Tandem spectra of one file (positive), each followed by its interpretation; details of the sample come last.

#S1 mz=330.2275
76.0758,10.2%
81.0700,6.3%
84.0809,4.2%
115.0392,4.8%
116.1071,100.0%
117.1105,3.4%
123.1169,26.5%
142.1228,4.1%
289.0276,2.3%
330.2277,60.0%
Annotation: Ion C17H32NO5+, likely [M+H]+ of C17H31NO5; structure open. Likely class: Fatty Acyls. Confidence 0.97. Retention time: 164 s.
Chance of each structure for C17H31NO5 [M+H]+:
COCCN1C(C)(C)CC(OC(=O)CCCC(=O)O)CC1(C)C (in silico), p=0.09
COCCN1C(C)(C)CC(OC(=O)CCC(=O)OC)CC1(C)C (in silico), p=0.06
other, p=0.85
Annotated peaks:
m/z 330.2277 C17H32NO5+ precursor
m/z 142.1228 C8H16NO+ loss of C9H16O4
m/z 123.1169 C9H15+
m/z 116.1071 C6H14NO+
m/z 115.0392 C5H7O3+
m/z 84.0809 C5H10N+
m/z 81.0700 C6H9+
m/z 76.0758 C3H10NO+

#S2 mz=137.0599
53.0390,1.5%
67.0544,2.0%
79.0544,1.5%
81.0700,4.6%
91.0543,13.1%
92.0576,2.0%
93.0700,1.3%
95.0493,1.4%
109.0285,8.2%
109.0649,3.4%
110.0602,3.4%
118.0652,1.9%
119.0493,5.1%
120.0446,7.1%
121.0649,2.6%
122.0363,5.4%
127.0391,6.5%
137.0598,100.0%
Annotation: The ion is C8H9O2+. Confidence 1.00. Retention time: 165 s.
Annotated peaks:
m/z 137.0598 C8H9O2+ precursor
m/z 122.0363 C7H6O2+•
m/z 119.0493 C8H7O+ loss of H2O
m/z 109.0649 C7H9O+ loss of CO
m/z 109.0285 C6H5O2+ loss of C2H4
m/z 95.0493 C6H7O+ loss of C2H2O
m/z 93.0700 C7H9+ loss of CO2
m/z 91.0543 C7H7+ loss of CH2O2
m/z 81.0700 C6H9+ loss of C2O2
m/z 79.0544 C6H7+ loss of C2H2O2
m/z 67.0544 C5H7+ loss of C3H2O2
m/z 53.0390 C4H5+ loss of C4H4O2

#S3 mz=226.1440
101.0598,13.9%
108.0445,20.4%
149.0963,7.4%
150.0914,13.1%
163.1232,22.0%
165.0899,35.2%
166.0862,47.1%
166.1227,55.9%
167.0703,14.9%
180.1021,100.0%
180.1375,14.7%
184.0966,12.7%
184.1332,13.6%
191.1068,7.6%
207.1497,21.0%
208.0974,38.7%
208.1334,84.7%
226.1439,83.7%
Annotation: Ion C12H20NO3+, likely [M+H]+ of C12H19NO3; structure open. Confidence 0.84. Retention time: 166 s.
Annotated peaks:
m/z 226.1439 C12H20NO3+ precursor
m/z 208.1334 C12H18NO2+ loss of H2O
m/z 191.1068 C12H15O2+ loss of H2O + NH3
m/z 184.1332 C10H18NO2+ loss of C2H2O
m/z 184.0966 C9H14NO3+ loss of C3H6
m/z 180.1375 C11H18NO+ loss of CH2O2
m/z 180.1021 C10H14NO2+ loss of C2H6O
m/z 167.0703 C9H11O3+ loss of C3H9N
m/z 166.1227 C10H16NO+ loss of C2H4O2
m/z 166.0862 C9H12NO2+ loss of C3H8O
m/z 150.0914 C9H12NO+ loss of C3H8O2
m/z 149.0963 C10H13O+ loss of C2H7NO2
m/z 108.0445 C6H6NO+ loss of C6H14O2
m/z 101.0598 C5H9O2+ loss of C7H11NO

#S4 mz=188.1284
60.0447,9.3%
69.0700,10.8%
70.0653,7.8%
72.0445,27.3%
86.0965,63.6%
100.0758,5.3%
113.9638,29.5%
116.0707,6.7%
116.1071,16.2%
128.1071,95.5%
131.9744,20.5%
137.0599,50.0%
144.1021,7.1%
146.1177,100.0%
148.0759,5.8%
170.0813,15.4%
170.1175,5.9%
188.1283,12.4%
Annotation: Ion C9H18NO3+, likely [M+H]+ of C9H17NO3; structure open. Confidence 0.93. Retention time: 166 s.
Chance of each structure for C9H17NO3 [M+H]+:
5-acetamidopentyl acetate, CC(=O)NCCCCCOC(C)=O, p=0.28
other, p=0.72
Annotated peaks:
m/z 188.1283 C9H18NO3+ precursor
m/z 170.1175 C9H16NO2+ loss of H2O
m/z 146.1177 C7H16NO2+ loss of C2H2O
m/z 144.1021 C7H14NO2+ loss of C2H4O
m/z 128.1071 C7H14NO+ loss of C2H4O2
m/z 116.1071 C6H14NO+ loss of C3H4O2
m/z 116.0707 C5H10NO2+ loss of C4H8O
m/z 100.0758 C5H10NO+ loss of C4H8O2
m/z 86.0965 C5H12N+ loss of C4H6O3
m/z 72.0445 C3H6NO+ loss of C6H12O2
m/z 70.0653 C4H8N+ loss of C5H10O3
m/z 69.0700 C5H9+ loss of C4H9NO3
m/z 60.0447 C2H6NO+ loss of C7H12O2

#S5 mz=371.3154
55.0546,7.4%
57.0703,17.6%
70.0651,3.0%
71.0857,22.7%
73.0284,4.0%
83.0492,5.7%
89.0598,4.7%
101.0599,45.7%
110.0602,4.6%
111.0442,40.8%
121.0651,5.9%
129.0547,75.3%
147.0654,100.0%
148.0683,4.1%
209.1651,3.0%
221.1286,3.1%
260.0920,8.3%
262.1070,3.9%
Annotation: Formula C22H42O4, ion [M+H]+. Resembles Di(2-ethylhexyl) adipate (CCCCC(CC)COC(=O)CCCCC(=O)OCC(CC)CCCC) but not peak for peak; possibly an isomer. Retention time: 167 s.
Annotated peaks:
m/z 147.0654 C6H11O4+
m/z 129.0547 C6H9O3+
m/z 111.0442 C6H7O2+
m/z 101.0599 C5H9O2+
m/z 71.0857 C5H11+
m/z 57.0703 C4H9+
m/z 55.0546 C4H7+

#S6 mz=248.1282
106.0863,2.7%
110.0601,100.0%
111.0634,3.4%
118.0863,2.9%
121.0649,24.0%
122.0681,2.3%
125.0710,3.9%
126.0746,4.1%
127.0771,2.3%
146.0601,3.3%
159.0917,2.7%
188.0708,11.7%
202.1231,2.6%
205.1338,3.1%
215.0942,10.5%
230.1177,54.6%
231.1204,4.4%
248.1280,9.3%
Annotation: Ion C14H18NO3+, likely [M+H]+ of C14H17NO3; structure open. Confidence 0.91. Retention time: 170 s.
Annotated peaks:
m/z 248.1280 C14H18NO3+ precursor
m/z 230.1177 C14H16NO2+ loss of H2O
m/z 215.0942 C13H13NO2+•
m/z 188.0708 C11H10NO2+ loss of C3H8O
m/z 121.0649 C8H9O+ loss of C6H9NO2
m/z 110.0601 C6H8NO+ loss of C8H10O2

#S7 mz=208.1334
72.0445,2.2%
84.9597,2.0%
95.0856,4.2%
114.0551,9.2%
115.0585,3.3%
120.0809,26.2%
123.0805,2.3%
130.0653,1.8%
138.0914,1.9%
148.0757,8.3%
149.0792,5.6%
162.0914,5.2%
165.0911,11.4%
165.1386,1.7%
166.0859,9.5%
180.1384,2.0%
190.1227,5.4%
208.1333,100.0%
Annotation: The ion is C12H18NO2+. Confidence 0.99. Retention time: 171 s.
Annotated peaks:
m/z 208.1333 C12H18NO2+ precursor
m/z 190.1227 C12H16NO+ loss of H2O
m/z 180.1384 C11H18NO+ loss of CO
m/z 166.0859 C9H12NO2+ loss of C3H6
m/z 165.0911 C10H13O2+ loss of C2H5N
m/z 162.0914 C10H12NO+ loss of C2H6O
m/z 148.0757 C9H10NO+ loss of C3H8O
m/z 138.0914 C8H12NO+ loss of C4H6O
m/z 130.0653 C9H8N+ loss of C3H10O2
m/z 123.0805 C8H11O+ loss of C4H7NO
m/z 120.0809 C8H10N+ loss of C4H8O2
m/z 114.0551 C5H8NO2+ loss of C7H10
m/z 95.0856 C7H11+ loss of C5H7NO2
m/z 72.0445 C3H6NO+ loss of C9H12O

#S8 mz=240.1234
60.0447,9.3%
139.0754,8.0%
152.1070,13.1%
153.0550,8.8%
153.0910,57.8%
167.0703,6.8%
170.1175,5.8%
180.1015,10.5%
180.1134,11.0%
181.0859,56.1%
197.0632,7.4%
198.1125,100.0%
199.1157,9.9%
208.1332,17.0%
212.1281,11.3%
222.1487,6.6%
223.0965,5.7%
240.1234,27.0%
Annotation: Ion C12H18NO4+, likely [M+H]+ of C12H17NO4; structure open. Confidence 0.94. Retention time: 174 s.
Annotated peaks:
m/z 240.1234 C12H18NO4+ precursor
m/z 223.0965 C12H15O4+ loss of NH3
m/z 212.1281 C11H18NO3+ loss of CO
m/z 198.1125 C10H16NO3+ loss of C2H2O
m/z 181.0859 C10H13O3+ loss of C2H5NO
m/z 180.1015 C10H14NO2+ loss of C2H4O2
m/z 170.1175 C9H16NO2+ loss of C3H2O2
m/z 167.0703 C9H11O3+ loss of C3H7NO
m/z 153.0910 C9H13O2+ loss of C3H5NO2
m/z 153.0550 C8H9O3+ loss of C4H9NO
m/z 152.1070 C9H14NO+ loss of C3H4O3
m/z 139.0754 C8H11O2+ loss of C4H7NO2
m/z 60.0447 C2H6NO+ loss of C10H12O3

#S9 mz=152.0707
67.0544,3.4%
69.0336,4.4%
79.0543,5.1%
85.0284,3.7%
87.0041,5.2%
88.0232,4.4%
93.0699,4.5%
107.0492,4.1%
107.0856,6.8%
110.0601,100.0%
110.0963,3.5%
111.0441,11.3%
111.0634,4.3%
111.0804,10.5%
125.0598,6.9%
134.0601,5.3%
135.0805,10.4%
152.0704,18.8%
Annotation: Ion C8H10NO2+, likely [M+H]+ of C8H9NO2; structure open. Confidence 0.97. Retention time: 174 s.
Chance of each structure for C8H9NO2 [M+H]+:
Acetaminophen, CC(=O)Nc1ccc(O)cc1, p=0.35
3-Acetamidophenol, CC(=O)Nc1cccc(O)c1, p=0.07
N-(oxepin-2-yl)acetamide, CC(=O)NC1=CC=CC=CO1, p=0.04
other, p=0.54
Annotated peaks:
m/z 152.0704 C8H10NO2+ precursor
m/z 134.0601 C8H8NO+ loss of H2O
m/z 125.0598 C7H9O2+ loss of HCN
m/z 111.0441 C6H7O2+ loss of C2H3N
m/z 110.0601 C6H8NO+ loss of C2H2O
m/z 107.0492 C7H7O+ loss of CH3NO
m/z 93.0699 C7H9+ loss of CHNO2
m/z 79.0543 C6H7+ loss of C2H3NO2
m/z 69.0336 C4H5O+ loss of C4H5NO

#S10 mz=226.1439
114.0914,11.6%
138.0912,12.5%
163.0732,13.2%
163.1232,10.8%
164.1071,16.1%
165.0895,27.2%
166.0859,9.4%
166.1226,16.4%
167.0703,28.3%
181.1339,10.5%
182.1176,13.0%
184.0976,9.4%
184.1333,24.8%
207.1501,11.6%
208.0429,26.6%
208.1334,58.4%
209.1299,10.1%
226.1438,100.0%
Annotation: The ion is C12H20NO3+. Confidence 0.98. Retention time: 177 s.
Annotated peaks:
m/z 226.1438 C12H20NO3+ precursor
m/z 208.1334 C12H18NO2+ loss of H2O
m/z 184.1333 C10H18NO2+ loss of C2H2O
m/z 184.0976 C9H14NO3+ loss of C3H6
m/z 182.1176 C10H16NO2+ loss of C2H4O
m/z 167.0703 C9H11O3+ loss of C3H9N
m/z 166.1226 C10H16NO+ loss of C2H4O2
m/z 166.0859 C9H12NO2+ loss of C3H8O
m/z 164.1071 C10H14NO+ loss of C2H6O2
m/z 138.0912 C8H12NO+ loss of C4H8O2
m/z 114.0914 C6H12NO+ loss of C6H8O2

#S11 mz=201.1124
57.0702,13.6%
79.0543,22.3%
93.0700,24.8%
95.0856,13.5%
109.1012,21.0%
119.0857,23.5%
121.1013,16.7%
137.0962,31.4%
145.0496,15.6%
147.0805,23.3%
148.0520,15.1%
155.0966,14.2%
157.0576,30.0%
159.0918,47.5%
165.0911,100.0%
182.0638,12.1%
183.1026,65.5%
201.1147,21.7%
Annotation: The ion is C10H17O4+. Confidence 0.99. Retention time: 178 s.
Annotated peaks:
m/z 183.1026 C10H15O3+ loss of H2O
m/z 165.0911 C10H13O2+ loss of 2 H2O
m/z 147.0805 C10H11O+ loss of 3 H2O
m/z 145.0496 C6H9O4+ loss of C4H8
m/z 137.0962 C9H13O+ loss of CH2O2 + H2O
m/z 121.1013 C9H13+ loss of CH4O4
m/z 119.0857 C9H11+ loss of CH6O4
m/z 109.1012 C8H13+ loss of C2H4O4
m/z 95.0856 C7H11+ loss of C3H6O4
m/z 93.0700 C7H9+ loss of C3H8O4
m/z 79.0543 C6H7+ loss of C4H10O4
m/z 57.0702 C4H9+ loss of C6H8O4

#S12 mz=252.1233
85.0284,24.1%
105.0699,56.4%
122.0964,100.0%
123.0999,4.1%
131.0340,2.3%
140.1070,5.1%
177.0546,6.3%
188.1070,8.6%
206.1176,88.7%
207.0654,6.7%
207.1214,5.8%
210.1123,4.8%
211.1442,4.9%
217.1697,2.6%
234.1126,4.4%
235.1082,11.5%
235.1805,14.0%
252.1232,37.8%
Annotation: Ion C13H18NO4+, likely [M+H]+ of C13H17NO4; structure open. Confidence 0.96. Retention time: 182 s.
Chance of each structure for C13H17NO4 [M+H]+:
O=C(CCC(O)C(=O)O)NCCc1ccccc1 (in silico), p=0.15
other, p=0.85
Annotated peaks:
m/z 252.1232 C13H18NO4+ precursor
m/z 234.1126 C13H16NO3+ loss of H2O
m/z 210.1123 C11H16NO3+ loss of C2H2O
m/z 207.0654 C11H11O4+ loss of C2H7N
m/z 206.1176 C12H16NO2+ loss of CH2O2
m/z 188.1070 C12H14NO+ loss of CH2O2 + H2O
m/z 177.0546 C10H9O3+ loss of C3H9NO
m/z 140.1070 C8H14NO+ loss of C5H4O3
m/z 122.0964 C8H12N+ loss of C5H6O4
m/z 105.0699 C8H9+ loss of C5H9NO4
m/z 85.0284 C4H5O2+ loss of C9H13NO2

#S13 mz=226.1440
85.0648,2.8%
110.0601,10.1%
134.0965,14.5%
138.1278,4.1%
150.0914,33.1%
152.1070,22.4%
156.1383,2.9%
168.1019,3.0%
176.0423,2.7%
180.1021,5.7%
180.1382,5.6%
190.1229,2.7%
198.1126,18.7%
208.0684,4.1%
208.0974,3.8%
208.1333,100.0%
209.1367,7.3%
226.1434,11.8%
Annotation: Ion C12H20NO3+, likely [M+H]+ of C12H19NO3; structure open. Confidence 0.92. Retention time: 187 s.
Annotated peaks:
m/z 226.1434 C12H20NO3+ precursor
m/z 208.1333 C12H18NO2+ loss of H2O
m/z 198.1126 C10H16NO3+ loss of C2H4
m/z 180.1382 C11H18NO+ loss of CH2O2
m/z 180.1021 C10H14NO2+ loss of C2H6O
m/z 152.1070 C9H14NO+ loss of C3H6O2
m/z 150.0914 C9H12NO+ loss of C3H8O2
m/z 138.1278 C9H16N+ loss of C3H4O3
m/z 134.0965 C9H12N+ loss of C3H8O3
m/z 110.0601 C6H8NO+ loss of C6H12O2

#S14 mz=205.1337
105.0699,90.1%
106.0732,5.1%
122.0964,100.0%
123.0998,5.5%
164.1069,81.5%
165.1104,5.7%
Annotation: The ion is C12H17N2O+. Confidence 1.00. Retention time: 189 s.
Annotated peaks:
m/z 164.1069 C10H14NO+ loss of C2H3N
m/z 122.0964 C8H12N+ loss of C4H5NO
m/z 105.0699 C8H9+ loss of C4H8N2O

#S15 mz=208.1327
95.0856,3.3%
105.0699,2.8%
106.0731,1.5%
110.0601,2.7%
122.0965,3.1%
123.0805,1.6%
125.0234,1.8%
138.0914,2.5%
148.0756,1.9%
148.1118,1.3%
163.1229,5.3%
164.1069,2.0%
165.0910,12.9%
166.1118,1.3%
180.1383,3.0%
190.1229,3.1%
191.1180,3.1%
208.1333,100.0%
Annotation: The ion is C12H18NO2+. Confidence 0.98. Retention time: 194 s.
Annotated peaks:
m/z 208.1333 C12H18NO2+ precursor
m/z 190.1229 C12H16NO+ loss of H2O
m/z 180.1383 C11H18NO+ loss of CO
m/z 165.0910 C10H13O2+ loss of C2H5N
m/z 164.1069 C10H14NO+ loss of C2H4O
m/z 148.1118 C10H14N+ loss of C2H4O2
m/z 148.0756 C9H10NO+ loss of C3H8O
m/z 138.0914 C8H12NO+ loss of C4H6O
m/z 123.0805 C8H11O+ loss of C4H7NO
m/z 122.0965 C8H12N+ loss of C4H6O2
m/z 110.0601 C6H8NO+ loss of C6H10O
m/z 105.0699 C8H9+ loss of C4H9NO2
m/z 95.0856 C7H11+ loss of C5H7NO2

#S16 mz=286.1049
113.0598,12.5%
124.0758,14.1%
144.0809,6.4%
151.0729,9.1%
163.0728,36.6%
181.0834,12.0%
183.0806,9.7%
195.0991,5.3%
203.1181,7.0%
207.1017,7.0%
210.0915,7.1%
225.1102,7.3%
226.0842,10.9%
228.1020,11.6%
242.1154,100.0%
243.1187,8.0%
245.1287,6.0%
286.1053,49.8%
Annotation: Ion C14H17NNaO4+, likely [M+Na]+ of C14H17NO4; structure open. Confidence 0.93. Retention time: 200 s.
Annotated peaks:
m/z 286.1053 C14H17NNaO4+ precursor
m/z 242.1154 C13H17NNaO2+ loss of CO2
m/z 228.1020 C14H14NO2+ loss of H3NaO2
m/z 226.0842 C12H13NNaO2+ loss of C2H4O2
m/z 210.0915 C14H12NO+ loss of H5NaO3
m/z 207.1017 C12H15O3+ loss of C2H2NNaO
m/z 183.0806 C13H11O+ loss of CH6NNaO3
m/z 181.0834 C8H14NaO3+ loss of C6H3NO
m/z 163.0728 C8H12NaO2+ loss of C6H5NO2
m/z 151.0729 C7H12NaO2+ loss of C7H5NO2
m/z 144.0809 C10H10N+ loss of C4H7NaO4
m/z 124.0758 C7H10NO+ loss of C7H7NaO3
m/z 113.0598 C6H9O2+ loss of C8H8NNaO2

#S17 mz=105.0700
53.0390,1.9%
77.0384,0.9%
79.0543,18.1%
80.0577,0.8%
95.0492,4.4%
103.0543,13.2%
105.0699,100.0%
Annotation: The ion is C8H9+. May be an in-source fragment. Confidence 1.00. Retention time: 201 s.
Annotated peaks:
m/z 105.0699 C8H9+ precursor
m/z 79.0543 C6H7+ loss of C2H2
m/z 77.0384 C6H5+ loss of C2H4
m/z 53.0390 C4H5+ loss of C4H4

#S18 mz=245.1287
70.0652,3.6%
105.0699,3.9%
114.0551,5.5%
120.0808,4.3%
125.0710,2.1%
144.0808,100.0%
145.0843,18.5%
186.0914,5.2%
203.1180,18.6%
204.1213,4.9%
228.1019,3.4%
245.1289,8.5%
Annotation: The ion is C14H17N2O2+. Confidence 0.90. Retention time: 204 s.
Annotated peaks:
m/z 245.1289 C14H17N2O2+ precursor
m/z 203.1180 C12H15N2O+ loss of C2H2O
m/z 186.0914 C12H12NO+ loss of C2H5NO
m/z 144.0808 C10H10N+ loss of C4H7NO2
m/z 120.0808 C8H10N+ loss of C6H7NO2
m/z 114.0551 C5H8NO2+ loss of C9H9N

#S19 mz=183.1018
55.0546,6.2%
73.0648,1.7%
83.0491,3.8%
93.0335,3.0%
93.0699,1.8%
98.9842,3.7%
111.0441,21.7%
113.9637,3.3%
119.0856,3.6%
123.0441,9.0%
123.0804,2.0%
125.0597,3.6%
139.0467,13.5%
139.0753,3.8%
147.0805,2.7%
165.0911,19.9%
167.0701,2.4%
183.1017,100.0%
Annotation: The ion is C10H15O3+. Confidence 1.00. Retention time: 206 s.
Annotated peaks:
m/z 183.1017 C10H15O3+ precursor
m/z 167.0701 C9H11O3+ loss of CH4
m/z 165.0911 C10H13O2+ loss of H2O
m/z 147.0805 C10H11O+ loss of 2 H2O
m/z 139.0753 C8H11O2+ loss of C2H4O
m/z 125.0597 C7H9O2+ loss of C3H6O
m/z 123.0804 C8H11O+ loss of C2H4O2
m/z 123.0441 C7H7O2+ loss of C3H8O
m/z 119.0856 C9H11+ loss of CH2O2 + H2O
m/z 111.0441 C6H7O2+ loss of C4H8O
m/z 93.0699 C7H9+ loss of C3H6O3
m/z 93.0335 C6H5O+ loss of C4H10O2
m/z 83.0491 C5H7O+ loss of C5H8O2
m/z 73.0648 C4H9O+ loss of C6H6O2
m/z 55.0546 C4H7+ loss of C6H8O3

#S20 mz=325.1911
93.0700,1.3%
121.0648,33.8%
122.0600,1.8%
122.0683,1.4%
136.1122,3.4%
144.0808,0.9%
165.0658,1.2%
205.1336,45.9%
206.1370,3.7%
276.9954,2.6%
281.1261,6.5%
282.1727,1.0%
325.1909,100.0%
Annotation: The ion is C20H25N2O2+. Confidence 1.00. Retention time: 211 s.
Annotated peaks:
m/z 325.1909 C20H25N2O2+ precursor
m/z 205.1336 C12H17N2O+ loss of C8H8O
m/z 136.1122 C9H14N+ loss of C11H11NO2
m/z 121.0648 C8H9O+

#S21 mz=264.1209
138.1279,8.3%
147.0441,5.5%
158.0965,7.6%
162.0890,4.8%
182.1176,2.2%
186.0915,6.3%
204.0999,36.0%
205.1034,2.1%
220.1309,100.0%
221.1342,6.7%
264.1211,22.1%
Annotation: Ion C12H19NNaO4+, likely [M+Na]+ of C12H19NO4; structure open. Confidence 0.90. Retention time: 211 s.
Annotated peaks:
m/z 264.1211 C12H19NNaO4+ precursor
m/z 220.1309 C11H19NNaO2+ loss of CO2
m/z 204.0999 C10H15NNaO2+ loss of C2H4O2
m/z 186.0915 C12H12NO+ loss of H7NaO3
m/z 162.0890 C8H13NNaO+ loss of C4H6O3
m/z 158.0965 C11H12N+ loss of CH7NaO4
m/z 147.0441 C9H7O2+ loss of C3H12NNaO2
m/z 138.1279 C9H16N+ loss of C3H3NaO4

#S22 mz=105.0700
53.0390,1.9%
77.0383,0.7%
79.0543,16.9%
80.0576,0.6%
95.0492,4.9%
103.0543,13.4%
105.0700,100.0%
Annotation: The ion is C8H9+. Confidence 1.00. Retention time: 212 s.
Annotated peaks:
m/z 105.0700 C8H9+ precursor
m/z 79.0543 C6H7+ loss of C2H2
m/z 77.0383 C6H5+ loss of C2H4
m/z 53.0390 C4H5+ loss of C4H4

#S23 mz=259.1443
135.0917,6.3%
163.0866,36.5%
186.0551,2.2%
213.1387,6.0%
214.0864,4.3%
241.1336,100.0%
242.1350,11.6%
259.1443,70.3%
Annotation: Ion C15H19N2O2+, likely [M+H]+ of C15H18N2O2; structure open. Confidence 0.90. Retention time: 213 s.
Annotated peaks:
m/z 259.1443 C15H19N2O2+ precursor
m/z 241.1336 C15H17N2O+ loss of H2O
m/z 214.0864 C13H12NO2+ loss of C2H7N
m/z 213.1387 C14H17N2+ loss of CH2O2
m/z 163.0866 C9H11N2O+ loss of C6H8O
m/z 135.0917 C8H11N2+ loss of C7H8O2

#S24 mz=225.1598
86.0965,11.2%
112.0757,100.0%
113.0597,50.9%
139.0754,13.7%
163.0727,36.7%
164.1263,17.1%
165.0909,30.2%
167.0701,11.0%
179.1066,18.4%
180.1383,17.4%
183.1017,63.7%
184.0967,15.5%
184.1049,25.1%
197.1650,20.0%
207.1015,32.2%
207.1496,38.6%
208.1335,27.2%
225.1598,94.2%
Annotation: The ion is C12H21N2O2+. Confidence 0.98. Retention time: 218 s.
Annotated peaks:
m/z 225.1598 C12H21N2O2+ precursor
m/z 208.1335 C12H18NO2+ loss of NH3
m/z 207.1496 C12H19N2O+ loss of H2O
m/z 197.1650 C11H21N2O+ loss of CO
m/z 180.1383 C11H18NO+ loss of CH3NO
m/z 179.1066 C11H15O2+ loss of CH6N2
m/z 165.0909 C10H13O2+ loss of C2H8N2
m/z 139.0754 C8H11O2+ loss of C4H10N2
m/z 113.0597 C6H9O2+ loss of C6H12N2
m/z 112.0757 C6H10NO+ loss of C6H11NO
m/z 86.0965 C5H12N+ loss of C7H9NO2

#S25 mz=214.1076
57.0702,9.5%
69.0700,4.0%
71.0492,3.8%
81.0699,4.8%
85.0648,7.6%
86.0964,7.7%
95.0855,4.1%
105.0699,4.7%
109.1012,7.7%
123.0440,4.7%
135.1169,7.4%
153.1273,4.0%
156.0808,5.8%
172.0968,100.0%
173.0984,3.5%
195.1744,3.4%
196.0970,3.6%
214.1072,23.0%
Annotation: The ion is C10H16NO4+. Confidence 1.00. Retention time: 218 s.
Annotated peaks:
m/z 214.1072 C10H16NO4+ precursor
m/z 172.0968 C8H14NO3+ loss of C2H2O
m/z 123.0440 C7H7O2+ loss of C3H9NO2
m/z 109.1012 C8H13+ loss of C2H3NO4
m/z 105.0699 C8H9+ loss of C2H7NO4
m/z 95.0855 C7H11+ loss of C3H5NO4
m/z 86.0964 C5H12N+ loss of C5H4O4
m/z 85.0648 C5H9O+ loss of C5H7NO3
m/z 81.0699 C6H9+ loss of C4H7NO4
m/z 57.0702 C4H9+ loss of C6H7NO4

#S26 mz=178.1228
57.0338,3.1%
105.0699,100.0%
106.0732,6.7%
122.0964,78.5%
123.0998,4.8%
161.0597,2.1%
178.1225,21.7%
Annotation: The ion is C11H16NO+. Likely class: Benzene and substituted derivatives. Confidence 1.00. Retention time: 219 s.
Annotated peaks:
m/z 178.1225 C11H16NO+ precursor
m/z 122.0964 C8H12N+ loss of C3H4O
m/z 105.0699 C8H9+ loss of C3H7NO

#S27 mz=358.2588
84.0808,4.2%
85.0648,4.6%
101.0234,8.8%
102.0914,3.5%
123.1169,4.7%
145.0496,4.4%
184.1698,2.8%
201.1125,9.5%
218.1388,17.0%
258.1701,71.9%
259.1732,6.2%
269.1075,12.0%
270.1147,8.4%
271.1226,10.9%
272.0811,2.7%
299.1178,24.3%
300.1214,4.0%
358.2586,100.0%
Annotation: Ion C19H36NO5+, likely [M+H]+ of C19H35NO5; structure open. Confidence 0.93. Retention time: 222 s.
Chance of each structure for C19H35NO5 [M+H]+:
CCCCOC(=O)CCC(=O)OCCN1C(C)(C)CC(O)CC1(C)C (in silico), p=0.20
CC(C)COC(=O)CCC(=O)OCCN1C(C)(C)CC(O)CC1(C)C (in silico), p=0.03
other, p=0.77
Annotated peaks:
m/z 358.2586 C19H36NO5+ precursor
m/z 258.1701 C13H24NO4+ loss of C6H12O
m/z 218.1388 C10H20NO4+ loss of C9H16O
m/z 201.1125 C10H17O4+ loss of C9H19NO
m/z 145.0496 C6H9O4+
m/z 123.1169 C9H15+
m/z 102.0914 C5H12NO+
m/z 101.0234 C4H5O3+
m/z 85.0648 C5H9O+
m/z 84.0808 C5H10N+

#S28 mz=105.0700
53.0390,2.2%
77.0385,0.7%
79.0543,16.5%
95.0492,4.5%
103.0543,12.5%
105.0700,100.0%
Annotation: The ion is C8H9+. Confidence 1.00. Retention time: 223 s.
Annotated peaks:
m/z 105.0700 C8H9+ precursor
m/z 79.0543 C6H7+ loss of C2H2
m/z 77.0385 C6H5+ loss of C2H4
m/z 53.0390 C4H5+ loss of C4H4

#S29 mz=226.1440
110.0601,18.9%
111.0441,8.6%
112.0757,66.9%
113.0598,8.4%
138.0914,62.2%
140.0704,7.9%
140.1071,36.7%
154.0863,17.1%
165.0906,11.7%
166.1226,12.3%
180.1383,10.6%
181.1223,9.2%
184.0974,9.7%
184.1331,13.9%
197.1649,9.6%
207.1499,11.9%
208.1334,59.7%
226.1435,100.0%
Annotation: The ion is C12H20NO3+. Confidence 1.00. Retention time: 224 s.
Annotated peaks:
m/z 226.1435 C12H20NO3+ precursor
m/z 208.1334 C12H18NO2+ loss of H2O
m/z 184.1331 C10H18NO2+ loss of C2H2O
m/z 184.0974 C9H14NO3+ loss of C3H6
m/z 181.1223 C11H17O2+ loss of CH3NO
m/z 180.1383 C11H18NO+ loss of CH2O2
m/z 166.1226 C10H16NO+ loss of C2H4O2
m/z 165.0906 C10H13O2+ loss of C2H7NO
m/z 154.0863 C8H12NO2+ loss of C4H8O
m/z 140.1071 C8H14NO+ loss of C4H6O2
m/z 140.0704 C7H10NO2+ loss of C5H10O
m/z 138.0914 C8H12NO+ loss of C4H8O2
m/z 113.0598 C6H9O2+ loss of C6H11NO
m/z 112.0757 C6H10NO+ loss of C6H10O2
m/z 111.0441 C6H7O2+ loss of C6H13NO
m/z 110.0601 C6H8NO+ loss of C6H12O2

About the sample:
Organism: Alternaria
Mass spectrometer: Q Exactive
Material: fungal culture extract
Time: 3 weeks
Extract: ethyl acetate
Method: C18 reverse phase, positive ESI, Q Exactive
Data set: Chemical and Genetic Fungal Diversity
